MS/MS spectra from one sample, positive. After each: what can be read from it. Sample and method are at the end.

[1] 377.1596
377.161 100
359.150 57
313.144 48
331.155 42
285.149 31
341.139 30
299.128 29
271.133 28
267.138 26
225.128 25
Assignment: The ion is C20H25O7+. Observed at 349 s.
Fragment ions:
- 225.128: C16H17O+
- 267.138: C18H19O2+
- 271.133: C17H19O3+
- 285.149: C18H21O3+ (loss of C2H4O4)
- 299.128: C18H19O4+ (loss of C2H6O3)
- 313.144: C19H21O4+ (loss of CH2O2 + H2O)
- 331.155: C19H23O5+ (loss of CH2O2)
- 341.139: C20H21O5+ (loss of 2 H2O)
- 359.150: C20H23O6+ (loss of H2O)
- 377.161: C20H25O7+ precursor

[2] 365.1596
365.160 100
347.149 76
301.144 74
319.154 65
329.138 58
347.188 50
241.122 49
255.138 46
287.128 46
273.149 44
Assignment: The ion is C19H25O7+. Observed at 353 s.
Fragment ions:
- 241.122: C16H17O2+
- 255.138: C17H19O2+
- 273.149: C17H21O3+ (loss of C2H4O4)
- 287.128: C17H19O4+ (loss of C2H6O3)
- 301.144: C18H21O4+ (loss of CH2O2 + H2O)
- 319.154: C18H23O5+ (loss of CH2O2)
- 329.138: C19H21O5+ (loss of 2 H2O)
- 347.149: C19H23O6+ (loss of H2O)
- 365.160: C19H25O7+ precursor

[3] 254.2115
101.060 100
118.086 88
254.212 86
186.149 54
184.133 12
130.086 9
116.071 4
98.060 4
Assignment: The ion is C15H28NO2+. Observed at 358 s.
Fragment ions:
- 101.060: C5H9O2+
- 116.071: C5H10NO2+
- 118.086: C5H12NO2+
- 130.086: C6H12NO2+
- 184.133: C10H18NO2+ (loss of C5H10)
- 186.149: C10H20NO2+ (loss of C5H8)
- 254.212: C15H28NO2+ precursor

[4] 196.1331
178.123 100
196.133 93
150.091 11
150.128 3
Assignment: The ion is C11H18NO2+. Observed at 361 s.
Fragment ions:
- 150.091: C9H12NO+ (loss of C2H6O)
- 178.123: C11H16NO+ (loss of H2O)
- 196.133: C11H18NO2+ precursor

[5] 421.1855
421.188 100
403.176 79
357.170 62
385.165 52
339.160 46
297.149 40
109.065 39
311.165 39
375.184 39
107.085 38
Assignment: The ion is C22H29O8+. Observed at 362 s.
Fragment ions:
- 107.085: C8H11+
- 109.065: C7H9O+
- 297.149: C19H21O3+
- 311.165: C20H23O3+
- 339.160: C21H23O4+ (loss of CH6O4)
- 357.170: C21H25O5+ (loss of CH2O2 + H2O)
- 385.165: C22H25O6+ (loss of 2 H2O)
- 403.176: C22H27O7+ (loss of H2O)
- 421.188: C22H29O8+ precursor

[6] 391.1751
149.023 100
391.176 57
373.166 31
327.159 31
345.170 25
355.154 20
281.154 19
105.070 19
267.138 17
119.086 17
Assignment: Ion C21H27O7+, likely [M+H]+ of C21H26O7; structure open. Observed at 362 s.
Fragment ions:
- 105.070: C8H9+
- 119.086: C9H11+
- 149.023: C8H5O3+
- 267.138: C18H19O2+
- 281.154: C19H21O2+
- 327.159: C20H23O4+ (loss of CH2O2 + H2O)
- 345.170: C20H25O5+ (loss of CH2O2)
- 355.154: C21H23O5+ (loss of 2 H2O)
- 373.166: C21H25O6+ (loss of H2O)
- 391.176: C21H27O7+ precursor
Structure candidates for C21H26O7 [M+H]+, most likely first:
- Salvinorin B, COC(=O)C1CC(O)C(=O)C2C1(C)CCC1C(=O)OC(c3ccoc3)CC12C, p=0.24
- C=C1CC23CC1(O)CCC2C12C=COC(O1)C(C)(C(=O)OC)C2C3C(=O)OC, p=0.10
- CCOC(=O)C1CC(O)CC2C1C1CC3(OC(c4ccoc4)CC23C)C(=O)O1, p=0.06
- none of these, p=0.60

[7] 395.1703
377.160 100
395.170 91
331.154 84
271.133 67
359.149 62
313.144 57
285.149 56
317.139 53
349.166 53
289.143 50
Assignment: Ion C20H27O8+, likely [M+H]+ of C20H26O8; structure open. Observed at 366 s.
Fragment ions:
- 271.133: C17H19O3+
- 285.149: C18H21O3+
- 289.143: C17H21O4+
- 313.144: C19H21O4+ (loss of CH6O4)
- 317.139: C18H21O5+ (loss of C2H6O3)
- 331.154: C19H23O5+ (loss of CH2O2 + H2O)
- 349.166: C19H25O6+ (loss of CH2O2)
- 359.149: C20H23O6+ (loss of 2 H2O)
- 377.160: C20H25O7+ (loss of H2O)
- 395.170: C20H27O8+ precursor

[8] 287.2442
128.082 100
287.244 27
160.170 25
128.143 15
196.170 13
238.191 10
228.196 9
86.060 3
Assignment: Ion C14H31N4O2+, likely [M+H]+ of C14H30N4O2; structure open. Observed at 368 s.
Fragment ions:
- 128.082: C5H10N3O+
- 128.143: C8H18N+
- 160.170: C9H22NO+
- 196.170: C12H22NO+ (loss of C2H9N3O)
- 228.196: C13H26NO2+ (loss of CH5N3)
- 238.191: C13H24N3O+ (loss of CH7NO)
- 287.244: C14H31N4O2+ precursor

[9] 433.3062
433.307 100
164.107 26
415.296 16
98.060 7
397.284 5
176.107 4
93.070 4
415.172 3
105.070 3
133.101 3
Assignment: The ion is C25H41N2O4+. Observed at 372 s.
Fragment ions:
- 93.070: C7H9+
- 98.060: C5H8NO+
- 105.070: C8H9+
- 133.101: C10H13+
- 164.107: C10H14NO+
- 176.107: C11H14NO+
- 397.284: C25H37N2O2+ (loss of 2 H2O)
- 415.296: C25H39N2O3+ (loss of H2O)
- 433.307: C25H41N2O4+ precursor

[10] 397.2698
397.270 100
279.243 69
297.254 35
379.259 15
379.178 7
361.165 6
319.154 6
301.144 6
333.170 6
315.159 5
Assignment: Ion C21H37N2O5+, likely [M+H]+ of C21H36N2O5; structure open. Observed at 375 s.
Fragment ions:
- 279.243: C17H31N2O+
- 297.254: C17H33N2O2+
- 379.259: C21H35N2O4+ (loss of H2O)
- 397.270: C21H37N2O5+ precursor

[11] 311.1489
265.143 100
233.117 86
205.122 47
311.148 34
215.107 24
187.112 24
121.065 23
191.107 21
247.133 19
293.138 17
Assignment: Ion C16H23O6+, likely [M+H]+ of C16H22O6; structure open. Observed at 379 s.
Fragment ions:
- 121.065: C8H9O+
- 187.112: C13H15O+
- 191.107: C12H15O2+
- 205.122: C13H17O2+
- 215.107: C14H15O2+ (loss of C2H8O4)
- 233.117: C14H17O3+ (loss of C2H6O3)
- 247.133: C15H19O3+ (loss of CH2O2 + H2O)
- 265.143: C15H21O4+ (loss of CH2O2)
- 293.138: C16H21O5+ (loss of H2O)
- 311.148: C16H23O6+ precursor

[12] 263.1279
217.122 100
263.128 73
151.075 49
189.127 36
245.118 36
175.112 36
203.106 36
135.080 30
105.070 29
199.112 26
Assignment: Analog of Terrecyclic Acid (C=C1C(=O)CC2C3CCC(C(=O)O)C12CC3(C)C); mass difference +13.9793, +O -H2. 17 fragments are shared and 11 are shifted. Ion C15H19O4+, neutral C15H18O4. The formula is firmer than the structure. Observed at 379 s.
Fragment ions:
- 105.070: C8H9+
- 135.080: C9H11O+
- 151.075: C9H11O2+
- 175.112: C12H15O+ (loss of C3H4O3)
- 189.127: C13H17O+ (loss of C2H2O3)
- 199.112: C14H15O+ (loss of CH2O2 + H2O)
- 203.106: C13H15O2+ (loss of C2H4O2)
- 217.122: C14H17O2+ (loss of CH2O2)
- 245.118: C15H17O3+ (loss of H2O)
- 263.128: C15H19O4+ precursor

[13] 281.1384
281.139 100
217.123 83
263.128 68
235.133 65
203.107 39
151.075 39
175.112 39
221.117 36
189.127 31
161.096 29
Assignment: Ion C15H21O5+, likely [M+H]+ of C15H20O5; structure open. Observed at 380 s.
Fragment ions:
- 151.075: C9H11O2+
- 161.096: C11H13O+
- 175.112: C12H15O+
- 189.127: C13H17O+ (loss of C2H4O4)
- 203.107: C13H15O2+ (loss of C2H6O3)
- 217.123: C14H17O2+ (loss of CH2O2 + H2O)
- 221.117: C13H17O3+ (loss of C2H4O2)
- 235.133: C14H19O3+ (loss of CH2O2)
- 263.128: C15H19O4+ (loss of H2O)
- 281.139: C15H21O5+ precursor

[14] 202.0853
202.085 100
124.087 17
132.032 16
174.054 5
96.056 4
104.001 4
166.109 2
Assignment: [M+H]+, C7H12ClN5, CCNc1nc(Cl)nc(NCC)n1, Simazine [level 2]. Observed at 383 s.
Fragment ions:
- 96.056: C4H6N3+
- 124.087: C6H10N3+ (loss of CH3ClN2)
- 132.032: C4H7ClN3+ (loss of C3H6N2)
- 166.109: C7H12N5+ (loss of HCl)
- 174.054: C5H9ClN5+ (loss of C2H4)
- 202.085: C7H13ClN5+ precursor

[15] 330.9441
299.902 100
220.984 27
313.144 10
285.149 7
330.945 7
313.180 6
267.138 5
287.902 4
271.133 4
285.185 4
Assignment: Ion C11H13Br2N2+, likely [M+H]+ of C11H12Br2N2; structure open. Observed at 384 s.
Fragment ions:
- 220.984: C10H8BrN+•
- 287.902: C9H8Br2N+ (loss of C2H5N)
- 299.902: C10H8Br2N+ (loss of CH5N)
- 330.945: C11H13Br2N2+ precursor

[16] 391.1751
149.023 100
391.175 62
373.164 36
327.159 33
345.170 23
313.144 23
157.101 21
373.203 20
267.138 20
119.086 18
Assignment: Ion C21H27O7+, likely [M+H]+ of C21H26O7; structure open. Observed at 389 s.
Fragment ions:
- 119.086: C9H11+
- 149.023: C8H5O3+
- 157.101: C12H13+
- 267.138: C18H19O2+
- 313.144: C19H21O4+ (loss of C2H6O3)
- 327.159: C20H23O4+ (loss of CH2O2 + H2O)
- 345.170: C20H25O5+ (loss of CH2O2)
- 373.164: C21H25O6+ (loss of H2O)
- 391.175: C21H27O7+ precursor
Structure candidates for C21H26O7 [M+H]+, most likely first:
- Salvinorin B, COC(=O)C1CC(O)C(=O)C2C1(C)CCC1C(=O)OC(c3ccoc3)CC12C, p=0.18
- none of these, p=0.82

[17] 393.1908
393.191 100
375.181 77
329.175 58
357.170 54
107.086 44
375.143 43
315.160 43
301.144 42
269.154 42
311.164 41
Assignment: Ion C21H29O7+, likely [M+H]+ of C21H28O7; structure open. Likely class: Prenol lipids. Observed at 394 s.
Fragment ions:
- 107.086: C8H11+
- 269.154: C18H21O2+
- 301.144: C18H21O4+ (loss of C3H8O3)
- 311.164: C20H23O3+ (loss of CH6O4)
- 315.160: C19H23O4+ (loss of C2H6O3)
- 329.175: C20H25O4+ (loss of CH2O2 + H2O)
- 357.170: C21H25O5+ (loss of 2 H2O)
- 375.181: C21H27O6+ (loss of H2O)
- 393.191: C21H29O7+ precursor

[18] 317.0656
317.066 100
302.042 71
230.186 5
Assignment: The ion is C16H13O7+. Observed at 394 s.
Fragment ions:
- 302.042: C15H10O7+•
- 317.066: C16H13O7+ precursor

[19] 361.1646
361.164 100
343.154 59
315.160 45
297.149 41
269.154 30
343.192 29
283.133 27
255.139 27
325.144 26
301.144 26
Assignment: The ion is C20H25O6+. Observed at 395 s.
Fragment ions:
- 255.139: C17H19O2+
- 269.154: C18H21O2+ (loss of C2H4O4)
- 283.133: C18H19O3+ (loss of C2H6O3)
- 297.149: C19H21O3+ (loss of CH2O2 + H2O)
- 301.144: C18H21O4+ (loss of C2H4O2)
- 315.160: C19H23O4+ (loss of CH2O2)
- 325.144: C20H21O4+ (loss of 2 H2O)
- 343.154: C20H23O5+ (loss of H2O)
- 361.164: C20H25O6+ precursor

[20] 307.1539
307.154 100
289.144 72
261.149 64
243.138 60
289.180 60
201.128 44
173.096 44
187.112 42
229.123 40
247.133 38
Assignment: The ion is C17H23O5+. Observed at 395 s.
Fragment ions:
- 173.096: C12H13O+
- 187.112: C13H15O+
- 201.128: C14H17O+
- 229.123: C15H17O2+ (loss of C2H6O3)
- 243.138: C16H19O2+ (loss of CH2O2 + H2O)
- 247.133: C15H19O3+ (loss of C2H4O2)
- 261.149: C16H21O3+ (loss of CH2O2)
- 289.144: C17H21O4+ (loss of H2O)
- 307.154: C17H23O5+ precursor

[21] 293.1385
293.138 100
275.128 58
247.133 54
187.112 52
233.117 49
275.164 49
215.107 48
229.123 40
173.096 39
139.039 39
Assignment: The ion is C16H21O5+. Observed at 403 s.
Fragment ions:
- 139.039: C7H7O3+
- 173.096: C12H13O+
- 187.112: C13H15O+
- 215.107: C14H15O2+ (loss of C2H6O3)
- 229.123: C15H17O2+ (loss of CH2O2 + H2O)
- 233.117: C14H17O3+ (loss of C2H4O2)
- 247.133: C15H19O3+ (loss of CH2O2)
- 275.128: C16H19O4+ (loss of H2O)
- 293.138: C16H21O5+ precursor

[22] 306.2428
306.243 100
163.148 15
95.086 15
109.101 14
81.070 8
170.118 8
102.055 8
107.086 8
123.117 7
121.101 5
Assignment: The ion is C19H32NO2+. Observed at 403 s.
Fragment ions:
- 81.070: C6H9+
- 95.086: C7H11+
- 102.055: C4H8NO2+
- 107.086: C8H11+
- 109.101: C8H13+
- 121.101: C9H13+
- 123.117: C9H15+
- 163.148: C12H19+
- 170.118: C9H16NO2+
- 306.243: C19H32NO2+ precursor

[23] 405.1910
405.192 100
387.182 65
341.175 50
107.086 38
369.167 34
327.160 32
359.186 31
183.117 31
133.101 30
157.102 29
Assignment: Ion C22H29O7+, likely [M+H]+ of C22H28O7; structure open. Observed at 405 s.
Fragment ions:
- 107.086: C8H11+
- 133.101: C10H13+
- 157.102: C12H13+
- 183.117: C14H15+
- 327.160: C20H23O4+ (loss of C2H6O3)
- 341.175: C21H25O4+ (loss of CH2O2 + H2O)
- 359.186: C21H27O5+ (loss of CH2O2)
- 387.182: C22H27O6+ (loss of H2O)
- 405.192: C22H29O7+ precursor

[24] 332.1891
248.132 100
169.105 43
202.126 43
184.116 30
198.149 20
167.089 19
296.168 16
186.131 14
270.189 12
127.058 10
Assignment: Ion C16H30NO4S+, likely [M+H]+ of C16H29NO4S; structure open. Observed at 410 s.
Fragment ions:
- 127.058: C7H11S+
- 167.089: C10H15S+
- 169.105: C10H17S+
- 184.116: C10H18NS+
- 186.131: C10H20NS+
- 198.149: C11H20NO2+
- 202.126: C10H20NOS+
- 248.132: C11H22NO3S+ (loss of C5H8O)
- 270.189: C15H28NOS+ (loss of CH2O3)
- 296.168: C16H26NO2S+ (loss of 2 H2O)

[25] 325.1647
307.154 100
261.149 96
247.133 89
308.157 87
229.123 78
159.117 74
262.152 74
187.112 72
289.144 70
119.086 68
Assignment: Ion C17H25O6+, likely [M+H]+ of C17H24O6; structure open. Observed at 411 s.
Fragment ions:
- 119.086: C9H11+
- 159.117: C12H15+
- 187.112: C13H15O+
- 229.123: C15H17O2+ (loss of C2H8O4)
- 247.133: C15H19O3+ (loss of C2H6O3)
- 261.149: C16H21O3+ (loss of CH2O2 + H2O)
- 289.144: C17H21O4+ (loss of 2 H2O)
- 307.154: C17H23O5+ (loss of H2O)

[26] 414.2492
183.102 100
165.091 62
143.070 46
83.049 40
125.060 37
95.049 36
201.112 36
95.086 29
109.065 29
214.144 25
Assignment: Ion C21H36NO7+, likely [M+H]+ of C21H35NO7; structure open. Observed at 416 s.
Fragment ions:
- 83.049: C5H7O+
- 95.049: C6H7O+
- 95.086: C7H11+
- 109.065: C7H9O+
- 125.060: C7H9O2+
- 143.070: C7H11O3+
- 165.091: C10H13O2+
- 183.102: C10H15O3+
- 201.112: C10H17O4+
- 214.144: C11H20NO3+

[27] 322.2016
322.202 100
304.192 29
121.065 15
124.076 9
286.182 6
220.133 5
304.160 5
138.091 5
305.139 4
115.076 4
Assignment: The ion is C18H28NO4+. Observed at 422 s.
Fragment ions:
- 115.076: C6H11O2+
- 121.065: C8H9O+
- 124.076: C7H10NO+
- 138.091: C8H12NO+
- 220.133: C13H18NO2+
- 304.192: C18H26NO3+ (loss of H2O)
- 322.202: C18H28NO4+ precursor

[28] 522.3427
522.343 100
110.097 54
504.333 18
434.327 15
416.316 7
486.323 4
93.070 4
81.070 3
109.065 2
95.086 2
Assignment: The ion is C29H48NO7+. Observed at 427 s.
Fragment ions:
- 81.070: C6H9+
- 93.070: C7H9+
- 109.065: C7H9O+
- 110.097: C7H12N+
- 416.316: C26H42NO3+
- 434.327: C26H44NO4+ (loss of C3H4O3)
- 486.323: C29H44NO5+ (loss of 2 H2O)
- 504.333: C29H46NO6+ (loss of H2O)
- 522.343: C29H48NO7+ precursor

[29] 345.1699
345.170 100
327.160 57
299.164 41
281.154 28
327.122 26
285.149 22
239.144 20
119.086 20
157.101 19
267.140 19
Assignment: The ion is C20H25O5+. Observed at 428 s.
Fragment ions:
- 119.086: C9H11+
- 157.101: C12H13+
- 239.144: C17H19O+
- 281.154: C19H21O2+ (loss of CH2O2 + H2O)
- 285.149: C18H21O3+ (loss of C2H4O2)
- 299.164: C19H23O3+ (loss of CH2O2)
- 327.160: C20H23O4+ (loss of H2O)
- 345.170: C20H25O5+ precursor

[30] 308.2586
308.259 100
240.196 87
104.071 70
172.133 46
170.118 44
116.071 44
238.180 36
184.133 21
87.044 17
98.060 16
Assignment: The ion is C19H34NO2+. Observed at 431 s.
Fragment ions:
- 87.044: C4H7O2+
- 98.060: C5H8NO+
- 104.071: C4H10NO2+
- 116.071: C5H10NO2+
- 170.118: C9H16NO2+
- 172.133: C9H18NO2+
- 184.133: C10H18NO2+
- 238.180: C14H24NO2+ (loss of C5H10)
- 240.196: C14H26NO2+ (loss of C5H8)
- 308.259: C19H34NO2+ precursor

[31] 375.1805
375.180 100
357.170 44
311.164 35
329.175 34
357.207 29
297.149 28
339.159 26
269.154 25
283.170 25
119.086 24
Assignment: The ion is C21H27O6+. Observed at 436 s.
Fragment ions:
- 119.086: C9H11+
- 269.154: C18H21O2+
- 283.170: C19H23O2+ (loss of C2H4O4)
- 297.149: C19H21O3+ (loss of C2H6O3)
- 311.164: C20H23O3+ (loss of CH2O2 + H2O)
- 329.175: C20H25O4+ (loss of CH2O2)
- 339.159: C21H23O4+ (loss of 2 H2O)
- 357.170: C21H25O5+ (loss of H2O)
- 375.180: C21H27O6+ precursor

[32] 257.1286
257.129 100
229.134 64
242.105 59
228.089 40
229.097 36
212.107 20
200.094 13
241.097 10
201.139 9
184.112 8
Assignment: The ion is C15H17N2O2+. Observed at 439 s.
Fragment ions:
- 184.112: C13H14N+ (loss of C2H3NO2)
- 200.094: C12H12N2O+•
- 201.139: C13H17N2+ (loss of C2O2)
- 212.107: C14H14NO+ (loss of CH3NO)
- 228.089: C13H12N2O2+•
- 229.097: C13H13N2O2+ (loss of C2H4)
- 229.134: C14H17N2O+ (loss of CO)
- 241.097: C14H13N2O2+ (loss of CH4)
- 242.105: C14H14N2O2+•
- 257.129: C15H17N2O2+ precursor

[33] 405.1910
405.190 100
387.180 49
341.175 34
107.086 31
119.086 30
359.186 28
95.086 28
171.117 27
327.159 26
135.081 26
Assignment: Ion C22H29O7+, likely [M+H]+ of C22H28O7; structure open. Observed at 439 s.
Fragment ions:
- 95.086: C7H11+
- 107.086: C8H11+
- 119.086: C9H11+
- 135.081: C9H11O+
- 171.117: C13H15+
- 327.159: C20H23O4+ (loss of C2H6O3)
- 341.175: C21H25O4+ (loss of CH2O2 + H2O)
- 359.186: C21H27O5+ (loss of CH2O2)
- 387.180: C22H27O6+ (loss of H2O)
- 405.190: C22H29O7+ precursor

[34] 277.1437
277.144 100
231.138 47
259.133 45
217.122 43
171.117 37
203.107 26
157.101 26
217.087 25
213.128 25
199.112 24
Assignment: The ion is C16H21O4+. Observed at 441 s.
Fragment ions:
- 157.101: C12H13+
- 171.117: C13H15+
- 199.112: C14H15O+ (loss of C2H6O3)
- 203.107: C13H15O2+ (loss of C3H6O2)
- 213.128: C15H17O+ (loss of CH2O2 + H2O)
- 217.087: C13H13O3+ (loss of C3H8O)
- 217.122: C14H17O2+ (loss of C2H4O2)
- 231.138: C15H19O2+ (loss of CH2O2)
- 259.133: C16H19O3+ (loss of H2O)
- 277.144: C16H21O4+ precursor

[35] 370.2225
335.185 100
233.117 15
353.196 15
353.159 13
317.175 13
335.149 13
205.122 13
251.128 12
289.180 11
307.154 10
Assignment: Ion C19H32NO6+, likely [M+NH4]+ of C19H28O6; structure open. Observed at 446 s.
Fragment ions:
- 205.122: C13H17O2+
- 251.128: C14H19O4+
- 289.180: C18H25O3+ (loss of CH7NO3)
- 307.154: C17H23O5+ (loss of C2H9NO)
- 317.175: C19H25O4+ (loss of 2 H2O + NH3)
- 335.185: C19H27O5+ (loss of H2O + NH3)
- 353.196: C19H29O6+ (loss of NH3)

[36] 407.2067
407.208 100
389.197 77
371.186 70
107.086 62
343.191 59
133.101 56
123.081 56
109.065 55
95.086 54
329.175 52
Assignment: Ion C22H31O7+, likely [M+H]+ of C22H30O7; structure open. Observed at 448 s.
Fragment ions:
- 95.086: C7H11+
- 107.086: C8H11+
- 109.065: C7H9O+
- 123.081: C8H11O+
- 133.101: C10H13+
- 329.175: C20H25O4+ (loss of C2H6O3)
- 343.191: C21H27O4+ (loss of CH2O2 + H2O)
- 371.186: C22H27O5+ (loss of 2 H2O)
- 389.197: C22H29O6+ (loss of H2O)
- 407.208: C22H31O7+ precursor

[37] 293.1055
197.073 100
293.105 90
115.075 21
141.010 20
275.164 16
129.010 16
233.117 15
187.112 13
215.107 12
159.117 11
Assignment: [M+H]+ of C15H17ClN2O2: Climbazole, CC(C)(C)C(=O)C(Oc1ccc(Cl)cc1)n1ccnc1, or an isomer much like it. Observed at 449 s.
Fragment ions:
- 115.075: C6H11O2+
- 129.010: C6H6ClO+
- 141.010: C7H6ClO+
- 159.117: C12H15+
- 187.112: C13H15O+
- 197.073: C11H14ClO+ (loss of C4H4N2O)
- 215.107: C14H15O2+ (loss of CH3ClN2)
- 293.105: C15H18ClN2O2+ precursor
Structure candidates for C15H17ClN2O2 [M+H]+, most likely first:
- Climbazole, CC(C)(C)C(=O)C(Oc1ccc(Cl)cc1)n1ccnc1, p=0.48
- none of these, p=0.52

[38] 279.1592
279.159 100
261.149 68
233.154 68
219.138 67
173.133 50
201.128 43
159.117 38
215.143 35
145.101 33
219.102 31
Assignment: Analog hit: parthenolide | C=C1C(=O)OC2C1CCC(C)=CCCC1(C)OC21 | [M+H]+ | delta +30.0106 | +CH2O. (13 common, 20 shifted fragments) So [M+H]+ of C16H22O4. The scaffold is a hypothesis. Observed at 455 s.
Fragment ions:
- 159.117: C12H15+
- 201.128: C14H17O+ (loss of C2H6O3)
- 215.143: C15H19O+ (loss of CH2O2 + H2O)
- 219.102: C13H15O3+ (loss of C3H8O)
- 219.138: C14H19O2+ (loss of C2H4O2)
- 233.154: C15H21O2+ (loss of CH2O2)
- 261.149: C16H21O3+ (loss of H2O)
- 279.159: C16H23O4+ precursor

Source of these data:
Source given for the study: environmental samples
Acquired on: Q Exactive
Study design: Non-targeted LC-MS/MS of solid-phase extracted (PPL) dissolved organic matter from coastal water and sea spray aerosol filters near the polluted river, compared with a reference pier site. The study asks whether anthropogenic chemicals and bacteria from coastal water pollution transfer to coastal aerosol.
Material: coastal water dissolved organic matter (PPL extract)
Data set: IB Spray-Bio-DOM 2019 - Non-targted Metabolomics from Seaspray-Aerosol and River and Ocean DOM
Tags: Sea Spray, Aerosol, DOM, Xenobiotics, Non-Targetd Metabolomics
